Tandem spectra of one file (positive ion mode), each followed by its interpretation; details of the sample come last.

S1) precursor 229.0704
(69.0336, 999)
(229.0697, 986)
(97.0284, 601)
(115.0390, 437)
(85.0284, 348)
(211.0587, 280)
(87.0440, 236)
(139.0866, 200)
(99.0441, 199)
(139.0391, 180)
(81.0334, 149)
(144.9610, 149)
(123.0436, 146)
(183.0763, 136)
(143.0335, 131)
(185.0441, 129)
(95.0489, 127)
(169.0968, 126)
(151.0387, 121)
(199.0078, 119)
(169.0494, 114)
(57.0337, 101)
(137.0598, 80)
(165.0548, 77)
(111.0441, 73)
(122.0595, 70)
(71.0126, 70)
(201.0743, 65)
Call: Ion formula C10H13O6+; adduct and structure open. Confidence 0.99. Elutes at 1.7 min.
Peak assignments: 229.0697: C10H13O6+ (precursor) | 185.0441: C8H9O5+ (loss of C2H4O) | 169.0494: C8H9O4+ (loss of C2H4O2) | 165.0548: C9H9O3+ (loss of CH2O2 + H2O) | 151.0387: C8H7O3+ (loss of C2H6O3) | 143.0335: C6H7O4+ (loss of C4H6O2) | 139.0391: C7H7O3+ (loss of C3H6O3) | 137.0598: C8H9O2+ (loss of C2H4O4) | 123.0436: C7H7O2+ | 115.0390: C5H7O3+ | 111.0441: C6H7O2+ | 99.0441: C5H7O2+ | 97.0284: C5H5O2+ | 95.0489: C6H7O+ | 87.0440: C4H7O2+ | 85.0284: C4H5O2+ | 81.0334: C5H5O+ | 71.0126: C3H3O2+ | 69.0336: C4H5O+ | 57.0337: C3H5O+

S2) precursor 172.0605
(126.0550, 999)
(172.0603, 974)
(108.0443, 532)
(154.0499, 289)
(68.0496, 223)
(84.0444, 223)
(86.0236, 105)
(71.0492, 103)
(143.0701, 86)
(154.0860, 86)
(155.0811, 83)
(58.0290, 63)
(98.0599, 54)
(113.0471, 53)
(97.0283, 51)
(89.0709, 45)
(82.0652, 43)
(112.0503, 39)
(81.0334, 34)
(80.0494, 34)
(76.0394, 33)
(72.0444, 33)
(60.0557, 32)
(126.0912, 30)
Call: Ion formula C7H10NO4+; adduct and structure open. Confidence 1.00. Elutes at 1.6 min.
Peak assignments: 172.0603: C7H10NO4+ (precursor) | 154.0499: C7H8NO3+ (loss of H2O) | 126.0550: C6H8NO2+ (loss of CH2O2) | 108.0443: C6H6NO+ (loss of CH2O2 + H2O) | 98.0599: C5H8NO+ (loss of C2H2O3) | 97.0283: C5H5O2+ (loss of C2H5NO2) | 86.0236: C3H4NO2+ (loss of C4H6O2) | 84.0444: C4H6NO+ (loss of C3H4O3) | 82.0652: C5H8N+ (loss of C2H2O4) | 71.0492: C4H7O+ | 68.0496: C4H6N+ | 58.0290: C2H4NO+

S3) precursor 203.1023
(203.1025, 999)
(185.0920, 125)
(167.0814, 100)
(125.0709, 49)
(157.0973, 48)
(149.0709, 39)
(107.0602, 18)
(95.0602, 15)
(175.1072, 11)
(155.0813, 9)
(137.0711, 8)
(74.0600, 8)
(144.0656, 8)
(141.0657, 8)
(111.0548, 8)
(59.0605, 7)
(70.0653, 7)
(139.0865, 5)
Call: Ion formula C8H15N2O4+; adduct and structure open. Confidence 0.99. Elutes at 1.8 min.
Peak assignments: 203.1025: C8H15N2O4+ (precursor) | 185.0920: C8H13N2O3+ (loss of H2O) | 175.1072: C7H15N2O3+ (loss of CO) | 167.0814: C8H11N2O2+ (loss of 2 H2O) | 157.0973: C7H13N2O2+ (loss of CH2O2) | 155.0813: C7H11N2O2+ (loss of CH4O2) | 149.0709: C8H9N2O+ (loss of 3 H2O) | 144.0656: C6H10NO3+ (loss of C2H5NO) | 141.0657: C6H9N2O2+ (loss of C2H6O2) | 139.0865: C7H11N2O+ (loss of CH2O2 + H2O) | 137.0711: C7H9N2O+ (loss of CH6O3) | 125.0709: C6H9N2O+ (loss of C2H6O3) | 111.0548: C5H7N2O+ (loss of C3H8O3) | 107.0602: C6H7N2+ (loss of C2H8O4) | 95.0602: C5H7N2+ | 74.0600: C3H8NO+ | 70.0653: C4H8N+ | 59.0605: C2H7N2+

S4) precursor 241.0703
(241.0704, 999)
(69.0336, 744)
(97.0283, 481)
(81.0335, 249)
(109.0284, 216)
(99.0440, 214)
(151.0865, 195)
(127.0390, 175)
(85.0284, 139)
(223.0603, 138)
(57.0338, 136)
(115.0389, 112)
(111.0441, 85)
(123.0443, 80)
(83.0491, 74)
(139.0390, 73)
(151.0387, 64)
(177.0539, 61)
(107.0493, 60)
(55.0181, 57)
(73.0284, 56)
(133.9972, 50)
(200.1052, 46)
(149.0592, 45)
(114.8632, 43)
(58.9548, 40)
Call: Ion formula C11H13O6+; adduct and structure open. Confidence 0.98. Elutes at 1.7 min.
Peak assignments: 241.0704: C11H13O6+ (precursor) | 223.0603: C11H11O5+ (loss of H2O) | 177.0539: C10H9O3+ (loss of CH2O2 + H2O) | 151.0387: C8H7O3+ (loss of C3H6O3) | 149.0592: C9H9O2+ (loss of C2H4O4) | 139.0390: C7H7O3+ | 127.0390: C6H7O3+ | 123.0443: C7H7O2+ | 115.0389: C5H7O3+ | 111.0441: C6H7O2+ | 109.0284: C6H5O2+ | 107.0493: C7H7O+ | 99.0440: C5H7O2+ | 97.0283: C5H5O2+ | 85.0284: C4H5O2+ | 83.0491: C5H7O+ | 81.0335: C5H5O+ | 73.0284: C3H5O2+ | 69.0336: C4H5O+ | 57.0338: C3H5O+ | 55.0181: C3H3O+

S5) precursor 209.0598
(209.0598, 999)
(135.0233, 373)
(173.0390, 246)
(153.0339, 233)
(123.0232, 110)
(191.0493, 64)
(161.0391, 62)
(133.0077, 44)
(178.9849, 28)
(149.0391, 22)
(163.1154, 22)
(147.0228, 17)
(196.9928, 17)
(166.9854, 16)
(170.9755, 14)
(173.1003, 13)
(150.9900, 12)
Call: Formula only (level 4): ion C14H9O2+; adduct uncertain. Elutes at 1.8 min.

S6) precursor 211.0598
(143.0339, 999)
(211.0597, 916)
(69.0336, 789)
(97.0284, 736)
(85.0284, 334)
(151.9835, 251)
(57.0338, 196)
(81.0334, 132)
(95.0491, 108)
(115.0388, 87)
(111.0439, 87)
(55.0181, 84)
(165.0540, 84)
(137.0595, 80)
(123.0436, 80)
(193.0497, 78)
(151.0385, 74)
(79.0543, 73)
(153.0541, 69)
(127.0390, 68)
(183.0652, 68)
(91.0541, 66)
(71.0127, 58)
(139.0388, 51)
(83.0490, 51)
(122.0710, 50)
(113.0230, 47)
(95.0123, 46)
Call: Ion formula C10H11O5+; adduct and structure open. Confidence 0.99. Elutes at 1.7 min.
Peak assignments: 211.0597: C10H11O5+ (precursor) | 193.0497: C10H9O4+ (loss of H2O) | 183.0652: C9H11O4+ (loss of CO) | 165.0540: C9H9O3+ (loss of CH2O2) | 153.0541: C8H9O3+ (loss of C2H2O2) | 151.0385: C8H7O3+ (loss of C2H4O2) | 143.0339: C6H7O4+ (loss of C4H4O) | 139.0388: C7H7O3+ (loss of C3H4O2) | 137.0595: C8H9O2+ (loss of C2H2O3) | 127.0390: C6H7O3+ (loss of C4H4O2) | 123.0436: C7H7O2+ (loss of C3H4O3) | 115.0388: C5H7O3+ (loss of C5H4O2) | 113.0230: C5H5O3+ (loss of C5H6O2) | 111.0439: C6H7O2+ | 97.0284: C5H5O2+ | 95.0491: C6H7O+ | 95.0123: C5H3O2+ | 91.0541: C7H7+ | 85.0284: C4H5O2+ | 83.0490: C5H7O+ | 81.0334: C5H5O+ | 79.0543: C6H7+ | 71.0127: C3H3O2+ | 69.0336: C4H5O+ | 57.0338: C3H5O+ | 55.0181: C3H3O+

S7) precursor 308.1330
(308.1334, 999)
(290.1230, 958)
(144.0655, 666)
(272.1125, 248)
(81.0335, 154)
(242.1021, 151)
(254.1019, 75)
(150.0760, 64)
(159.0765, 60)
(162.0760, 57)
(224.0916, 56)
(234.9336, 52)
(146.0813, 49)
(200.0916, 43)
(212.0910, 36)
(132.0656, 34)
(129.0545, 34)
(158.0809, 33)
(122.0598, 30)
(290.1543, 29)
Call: Ion formula C12H22NO8+; adduct and structure open. Likely class: Organooxygen compounds. Confidence 1.00. Elutes at 1.8 min.
Peak assignments: 308.1334: C12H22NO8+ (precursor) | 290.1230: C12H20NO7+ (loss of H2O) | 272.1125: C12H18NO6+ (loss of 2 H2O) | 254.1019: C12H16NO5+ (loss of 3 H2O) | 242.1021: C11H16NO5+ (loss of CH6O3) | 224.0916: C11H14NO4+ (loss of CH8O4) | 200.0916: C9H14NO4+ | 162.0760: C6H12NO4+ | 150.0760: C5H12NO4+ | 146.0813: C6H12NO3+ | 144.0655: C6H10NO3+ | 81.0335: C5H5O+

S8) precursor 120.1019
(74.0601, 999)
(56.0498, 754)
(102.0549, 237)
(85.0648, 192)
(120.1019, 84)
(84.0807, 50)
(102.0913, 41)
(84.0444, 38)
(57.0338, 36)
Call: Ion C5H14NO2+, likely [M+H]+ of C5H13NO2; structure open. Confidence 0.97. Elutes at 1.7 min.
Candidates for C5H13NO2 [M+H]+, with the chance of each: 2-(ethylamino)propane-1,1-diol, CCNC(C)C(O)O (35%) | not listed (65%)
Peak assignments: 120.1019: C5H14NO2+ (precursor) | 102.0913: C5H12NO+ (loss of H2O) | 85.0648: C5H9O+ (loss of H2O + NH3) | 84.0807: C5H10N+ (loss of 2 H2O) | 74.0601: C3H8NO+ (loss of C2H6O) | 56.0498: C3H6N+ (loss of C2H8O2)

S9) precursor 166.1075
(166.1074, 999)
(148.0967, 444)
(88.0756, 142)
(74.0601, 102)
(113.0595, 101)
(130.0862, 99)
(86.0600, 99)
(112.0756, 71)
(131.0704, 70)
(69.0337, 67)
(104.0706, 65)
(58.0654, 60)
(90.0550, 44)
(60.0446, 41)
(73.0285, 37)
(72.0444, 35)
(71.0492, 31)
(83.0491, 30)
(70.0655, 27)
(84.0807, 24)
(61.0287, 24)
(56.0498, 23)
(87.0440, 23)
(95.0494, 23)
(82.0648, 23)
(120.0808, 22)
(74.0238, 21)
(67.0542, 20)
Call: Ion C6H16NO4+, likely [M+H]+ of C6H15NO4; structure open. Confidence 0.94. Elutes at 1.6 min.
Candidates for C6H15NO4 [M+H]+, with the chance of each: 4-(2-hydroxyethylamino)butane-1,2,3-triol, OCCNCC(O)C(O)CO (39%) | not listed (61%)
Peak assignments: 166.1074: C6H16NO4+ (precursor) | 148.0967: C6H14NO3+ (loss of H2O) | 131.0704: C6H11O3+ (loss of H2O + NH3) | 130.0862: C6H12NO2+ (loss of 2 H2O) | 113.0595: C6H9O2+ (loss of 2 H2O + NH3) | 112.0756: C6H10NO+ (loss of 3 H2O) | 104.0706: C4H10NO2+ (loss of C2H6O2) | 95.0494: C6H7O+ (loss of H9NO3) | 90.0550: C3H8NO2+ (loss of C3H8O2) | 88.0756: C4H10NO+ (loss of C2H6O3) | 87.0440: C4H7O2+ (loss of C2H9NO2) | 86.0600: C4H8NO+ (loss of C2H8O3) | 84.0807: C5H10N+ (loss of CH6O4) | 83.0491: C5H7O+ (loss of CH9NO3) | 82.0648: C5H8N+ (loss of CH8O4) | 74.0601: C3H8NO+ (loss of C3H8O3) | 74.0238: C2H4NO2+ (loss of C4H12O2) | 73.0285: C3H5O2+ (loss of C3H11NO2) | 72.0444: C3H6NO+ (loss of C3H10O3) | 71.0492: C4H7O+ (loss of C2H9NO3) | 70.0655: C4H8N+ (loss of C2H8O4) | 69.0337: C4H5O+ (loss of C2H11NO3) | 67.0542: C5H7+ (loss of CH9NO4) | 61.0287: C2H5O2+ | 60.0446: C2H6NO+ | 58.0654: C3H8N+ | 56.0498: C3H6N+

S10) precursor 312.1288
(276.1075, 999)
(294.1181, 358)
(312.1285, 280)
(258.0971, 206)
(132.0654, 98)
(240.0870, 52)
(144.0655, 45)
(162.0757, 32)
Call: Ion C11H22NO9+, likely [M+H]+ of C11H21NO9; structure open. Confidence 0.97. Elutes at 1.6 min.
Peak assignments: 312.1285: C11H22NO9+ (precursor) | 294.1181: C11H20NO8+ (loss of H2O) | 276.1075: C11H18NO7+ (loss of 2 H2O) | 258.0971: C11H16NO6+ (loss of 3 H2O) | 240.0870: C11H14NO5+ (loss of H8O4) | 144.0655: C6H10NO3+ | 132.0654: C5H10NO3+

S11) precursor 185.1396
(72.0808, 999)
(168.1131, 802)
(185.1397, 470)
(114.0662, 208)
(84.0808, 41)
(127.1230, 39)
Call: Ion C8H17N4O+, likely [M+H]+ of C8H16N4O; structure open. Confidence 0.94. Elutes at 1.7 min.
Peak assignments: 185.1397: C8H17N4O+ (precursor) | 168.1131: C8H14N3O+ (loss of NH3) | 114.0662: C4H8N3O+ (loss of C4H9N) | 84.0808: C5H10N+ | 72.0808: C4H10N+

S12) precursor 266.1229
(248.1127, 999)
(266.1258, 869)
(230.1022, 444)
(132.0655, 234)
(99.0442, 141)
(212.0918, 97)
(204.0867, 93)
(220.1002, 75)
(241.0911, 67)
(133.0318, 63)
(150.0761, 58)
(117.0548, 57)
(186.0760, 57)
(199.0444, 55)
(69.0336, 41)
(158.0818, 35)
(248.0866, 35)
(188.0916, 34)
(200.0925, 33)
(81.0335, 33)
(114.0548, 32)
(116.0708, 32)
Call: No confident match or formula. Elutes at 1.6 min.

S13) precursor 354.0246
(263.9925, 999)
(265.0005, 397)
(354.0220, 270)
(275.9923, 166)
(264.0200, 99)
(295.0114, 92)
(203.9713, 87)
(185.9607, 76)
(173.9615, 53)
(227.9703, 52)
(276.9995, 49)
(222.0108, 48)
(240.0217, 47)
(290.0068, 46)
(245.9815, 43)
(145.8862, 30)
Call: No confident match or formula. Elutes at 1.7 min.

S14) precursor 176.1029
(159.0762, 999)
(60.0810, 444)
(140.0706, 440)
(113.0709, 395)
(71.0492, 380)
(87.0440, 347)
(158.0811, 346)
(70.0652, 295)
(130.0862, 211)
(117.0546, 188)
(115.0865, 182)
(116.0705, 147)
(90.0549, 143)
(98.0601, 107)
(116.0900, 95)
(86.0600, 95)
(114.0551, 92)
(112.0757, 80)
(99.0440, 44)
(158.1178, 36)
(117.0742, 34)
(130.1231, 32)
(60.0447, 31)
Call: Ion C6H14N3O3+, likely [M+H]+ of C6H13N3O3; structure open. Confidence 0.94. Elutes at 1.7 min.
Candidates for C6H13N3O3 [M+H]+, with the chance of each: Citrulline, NC(=O)NCCCC(N)C(=O)O (26%) | not listed (74%)
Peak assignments: 159.0762: C6H11N2O3+ (loss of NH3) | 117.0546: C5H9O3+ (loss of CH5N3) | 116.0705: C5H10NO2+ (loss of CH4N2O) | 115.0865: C5H11N2O+ (loss of CH3NO2) | 114.0551: C5H8NO2+ (loss of CH6N2O) | 113.0709: C5H9N2O+ (loss of CH5NO2) | 99.0440: C5H7O2+ (loss of CH7N3O) | 98.0601: C5H8NO+ (loss of CH6N2O2) | 90.0549: C3H8NO2+ (loss of C3H6N2O) | 87.0440: C4H7O2+ (loss of C2H7N3O) | 86.0600: C4H8NO+ (loss of C2H6N2O2) | 71.0492: C4H7O+ | 70.0652: C4H8N+ | 60.0810: C3H10N+

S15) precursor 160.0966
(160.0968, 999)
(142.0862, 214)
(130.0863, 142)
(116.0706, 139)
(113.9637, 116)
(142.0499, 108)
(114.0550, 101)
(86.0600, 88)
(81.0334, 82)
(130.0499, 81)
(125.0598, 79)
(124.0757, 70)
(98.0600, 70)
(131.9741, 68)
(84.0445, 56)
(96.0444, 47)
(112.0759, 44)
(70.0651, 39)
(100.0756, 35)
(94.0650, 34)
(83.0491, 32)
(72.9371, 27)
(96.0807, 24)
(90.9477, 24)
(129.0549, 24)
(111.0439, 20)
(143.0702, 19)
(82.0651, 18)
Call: Ion formula C7H14NO3+; adduct and structure open. Confidence 0.97. Elutes at 1.6 min.
Peak assignments: 160.0968: C7H14NO3+ (precursor) | 143.0702: C7H11O3+ (loss of NH3) | 142.0862: C7H12NO2+ (loss of H2O) | 130.0863: C6H12NO2+ (loss of CH2O) | 130.0499: C5H8NO3+ (loss of C2H6) | 129.0549: C6H9O3+ (loss of CH5N) | 125.0598: C7H9O2+ (loss of H2O + NH3) | 124.0757: C7H10NO+ (loss of 2 H2O) | 116.0706: C5H10NO2+ (loss of C2H4O) | 114.0550: C5H8NO2+ (loss of C2H6O) | 112.0759: C6H10NO+ (loss of CH4O2) | 111.0439: C6H7O2+ (loss of CH7NO) | 100.0756: C5H10NO+ (loss of C2H4O2) | 98.0600: C5H8NO+ (loss of C2H6O2) | 96.0807: C6H10N+ (loss of CH2O2 + H2O) | 96.0444: C5H6NO+ (loss of C2H8O2) | 94.0650: C6H8N+ (loss of CH6O3) | 86.0600: C4H8NO+ (loss of C3H6O2) | 84.0445: C4H6NO+ (loss of C3H8O2) | 83.0491: C5H7O+ (loss of C2H7NO2) | 82.0651: C5H8N+ (loss of C2H6O3) | 81.0334: C5H5O+ (loss of C2H9NO2) | 70.0651: C4H8N+ (loss of C3H6O3)

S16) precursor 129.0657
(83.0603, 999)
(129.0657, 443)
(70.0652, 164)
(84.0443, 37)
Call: Ion C5H9N2O2+, likely [M+H]+ of C5H8N2O2; structure open. Likely class: Carboxylic acids and derivatives. Confidence 0.86. Elutes at 1.8 min.
Candidates for C5H8N2O2 [M+H]+, with the chance of each: 1,4,5,6-tetrahydropyridazine-6-carboxylic acid, O=C(O)C1CCC=NN1 (9%) | 3-methyl-4,5-dihydro-1H-pyrazole-5-carboxylic acid, CC1=NNC(C(=O)O)C1 (8%) | 1,2,5,6-tetrahydropyrimidine-6-carboxylic acid, O=C(O)C1CC=NCN1 (7%) | 2-Amino-4-cyanobutanoic acid, N#CCCC(N)C(=O)O (6%) | not listed (70%)
Peak assignments: 129.0657: C5H9N2O2+ (precursor) | 83.0603: C4H7N2+ (loss of CH2O2) | 70.0652: C4H8N+ (loss of CHNO2)

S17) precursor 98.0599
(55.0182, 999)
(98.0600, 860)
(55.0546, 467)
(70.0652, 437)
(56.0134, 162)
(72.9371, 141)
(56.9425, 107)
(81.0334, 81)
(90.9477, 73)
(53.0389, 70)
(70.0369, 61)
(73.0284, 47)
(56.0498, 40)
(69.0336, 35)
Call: Ion formula C5H8NO+; adduct and structure open. May be an in-source fragment. Confidence 1.00. Elutes at 1.7 min.
Peak assignments: 98.0600: C5H8NO+ (precursor) | 81.0334: C5H5O+ (loss of NH3) | 70.0652: C4H8N+ (loss of CO) | 56.0134: C2H2NO+ (loss of C3H6) | 55.0546: C4H7+ (loss of HNCO) | 55.0182: C3H3O+ (loss of C2H5N) | 53.0389: C4H5+ (loss of CH3NO)

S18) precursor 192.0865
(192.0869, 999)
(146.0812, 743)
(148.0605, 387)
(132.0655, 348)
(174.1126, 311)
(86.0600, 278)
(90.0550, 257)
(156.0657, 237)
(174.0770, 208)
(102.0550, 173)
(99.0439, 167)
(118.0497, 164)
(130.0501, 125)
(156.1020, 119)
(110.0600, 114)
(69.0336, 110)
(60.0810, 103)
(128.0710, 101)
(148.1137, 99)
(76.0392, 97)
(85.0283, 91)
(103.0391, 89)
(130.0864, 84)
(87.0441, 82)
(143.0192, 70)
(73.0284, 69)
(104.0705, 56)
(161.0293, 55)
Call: Ion formula C7H14NO5+; adduct and structure open. Confidence 1.00. Elutes at 1.6 min.
Candidates for C7H15NO6 [M+H-H2O]+, with the chance of each: O=C(O)CNCC(O)C(O)C(O)CO (30%) | O=C(O)C(CO)NCC(O)C(O)CO (3%) | not listed (67%)
Peak assignments: 192.0869: C7H14NO5+ (precursor) | 174.0770: C7H12NO4+ (loss of H2O) | 156.0657: C7H10NO3+ (loss of 2 H2O) | 148.0605: C5H10NO4+ (loss of C2H4O) | 146.0812: C6H12NO3+ (loss of CH2O2) | 132.0655: C5H10NO3+ (loss of C2H4O2) | 130.0864: C6H12NO2+ (loss of CH2O3) | 130.0501: C5H8NO3+ (loss of C2H6O2) | 128.0710: C6H10NO2+ (loss of CH2O2 + H2O) | 118.0497: C4H8NO3+ (loss of C3H6O2) | 110.0600: C6H8NO+ (loss of CH6O4) | 104.0705: C4H10NO2+ (loss of C3H4O3) | 103.0391: C4H7O3+ (loss of C3H7NO2) | 102.0550: C4H8NO2+ (loss of C3H6O3) | 99.0439: C5H7O2+ (loss of C2H7NO3) | 90.0550: C3H8NO2+ | 87.0441: C4H7O2+ | 86.0600: C4H8NO+ | 85.0283: C4H5O2+ | 76.0392: C2H6NO2+ | 73.0284: C3H5O2+ | 69.0336: C4H5O+ | 60.0810: C3H10N+

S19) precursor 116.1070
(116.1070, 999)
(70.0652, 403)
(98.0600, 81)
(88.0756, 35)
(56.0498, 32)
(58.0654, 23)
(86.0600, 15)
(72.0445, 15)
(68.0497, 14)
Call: Ion formula C6H14NO+; adduct and structure open. Confidence 1.00. Elutes at 1.6 min.
Peak assignments: 116.1070: C6H14NO+ (precursor) | 88.0756: C4H10NO+ (loss of C2H4) | 70.0652: C4H8N+ (loss of C2H6O) | 58.0654: C3H8N+ (loss of C3H6O) | 56.0498: C3H6N+ (loss of C3H8O)

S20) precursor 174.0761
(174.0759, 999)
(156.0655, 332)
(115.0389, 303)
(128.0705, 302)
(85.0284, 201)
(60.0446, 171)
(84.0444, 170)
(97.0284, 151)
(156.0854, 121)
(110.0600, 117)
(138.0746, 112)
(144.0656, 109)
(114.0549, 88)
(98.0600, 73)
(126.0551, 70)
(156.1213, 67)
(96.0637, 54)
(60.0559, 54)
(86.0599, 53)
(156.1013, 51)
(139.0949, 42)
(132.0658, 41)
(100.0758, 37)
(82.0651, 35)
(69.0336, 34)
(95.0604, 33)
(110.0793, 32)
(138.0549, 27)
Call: Ion formula C7H12NO4+; adduct and structure open. Confidence 0.99. Elutes at 1.7 min.
Peak assignments: 174.0759: C7H12NO4+ (precursor) | 156.0655: C7H10NO3+ (loss of H2O) | 144.0656: C6H10NO3+ (loss of CH2O) | 138.0549: C7H8NO2+ (loss of 2 H2O) | 132.0658: C5H10NO3+ (loss of C2H2O) | 128.0705: C6H10NO2+ (loss of CH2O2) | 126.0551: C6H8NO2+ (loss of CH4O2) | 115.0389: C5H7O3+ (loss of C2H5NO) | 114.0549: C5H8NO2+ (loss of C2H4O2) | 110.0600: C6H8NO+ (loss of CH2O2 + H2O) | 100.0758: C5H10NO+ (loss of C2H2O3) | 98.0600: C5H8NO+ (loss of C2H4O3) | 97.0284: C5H5O2+ (loss of C2H7NO2) | 86.0599: C4H8NO+ (loss of C3H4O3) | 85.0284: C4H5O2+ (loss of C3H7NO2) | 84.0444: C4H6NO+ (loss of C3H6O3) | 82.0651: C5H8N+ (loss of C2H4O4) | 69.0336: C4H5O+ | 60.0446: C2H6NO+

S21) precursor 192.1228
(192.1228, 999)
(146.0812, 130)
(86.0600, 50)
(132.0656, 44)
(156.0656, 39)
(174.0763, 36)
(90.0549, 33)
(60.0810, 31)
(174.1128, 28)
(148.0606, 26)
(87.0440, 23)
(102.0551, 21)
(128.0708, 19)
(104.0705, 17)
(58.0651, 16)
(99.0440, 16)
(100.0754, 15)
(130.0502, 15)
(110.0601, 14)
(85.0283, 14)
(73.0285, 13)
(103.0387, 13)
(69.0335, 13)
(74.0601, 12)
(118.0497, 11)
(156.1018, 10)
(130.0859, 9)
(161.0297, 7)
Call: Ion formula C8H18NO4+; adduct and structure open. Confidence 0.92. Elutes at 1.6 min.
Peak assignments: 192.1228: C8H18NO4+ (precursor) | 174.1128: C8H16NO3+ (loss of H2O) | 156.1018: C8H14NO2+ (loss of 2 H2O) | 148.0606: C5H10NO4+ (loss of C3H8) | 146.0812: C6H12NO3+ (loss of C2H6O) | 132.0656: C5H10NO3+ (loss of C3H8O) | 130.0859: C6H12NO2+ (loss of C2H6O2) | 130.0502: C5H8NO3+ (loss of C3H10O) | 128.0708: C6H10NO2+ (loss of C2H8O2) | 118.0497: C4H8NO3+ (loss of C4H10O) | 110.0601: C6H8NO+ (loss of C2H10O3) | 104.0705: C4H10NO2+ (loss of C4H8O2) | 103.0387: C4H7O3+ (loss of C4H11NO) | 102.0551: C4H8NO2+ (loss of C4H10O2) | 100.0754: C5H10NO+ (loss of C3H8O3) | 99.0440: C5H7O2+ (loss of C3H11NO2) | 90.0549: C3H8NO2+ | 87.0440: C4H7O2+ | 86.0600: C4H8NO+ | 85.0283: C4H5O2+ | 74.0601: C3H8NO+ | 73.0285: C3H5O2+ | 69.0335: C4H5O+ | 60.0810: C3H10N+ | 58.0651: C3H8N+

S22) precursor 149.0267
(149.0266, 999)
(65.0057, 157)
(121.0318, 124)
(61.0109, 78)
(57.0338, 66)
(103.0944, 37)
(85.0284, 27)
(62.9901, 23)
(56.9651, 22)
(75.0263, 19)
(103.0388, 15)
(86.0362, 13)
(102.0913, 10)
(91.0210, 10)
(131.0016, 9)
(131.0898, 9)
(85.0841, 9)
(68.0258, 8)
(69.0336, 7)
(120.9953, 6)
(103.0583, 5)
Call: Ion formula C5H9O3S+; adduct and structure open. Confidence 0.95. Elutes at 1.8 min.
Peak assignments: 149.0266: C5H9O3S+ (precursor) | 121.0318: C4H9O2S+ (loss of CO) | 103.0388: C4H7O3+ (loss of CH2S) | 91.0210: C3H7OS+ (loss of C2H2O2) | 85.0284: C4H5O2+ (loss of CH4OS) | 75.0263: C3H7S+ (loss of C2H2O3) | 69.0336: C4H5O+ (loss of CH4O2S) | 65.0057: CH5OS+ (loss of C4H4O2) | 62.9901: CH3OS+ (loss of C4H6O2) | 61.0109: C2H5S+ (loss of C3H4O3) | 57.0338: C3H5O+ (loss of C2H4O2S)

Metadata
Organism: Homo sapiens
Material: stool
Method: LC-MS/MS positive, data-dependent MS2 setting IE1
Extract: lyophilized
Treatment: vegan diet
Data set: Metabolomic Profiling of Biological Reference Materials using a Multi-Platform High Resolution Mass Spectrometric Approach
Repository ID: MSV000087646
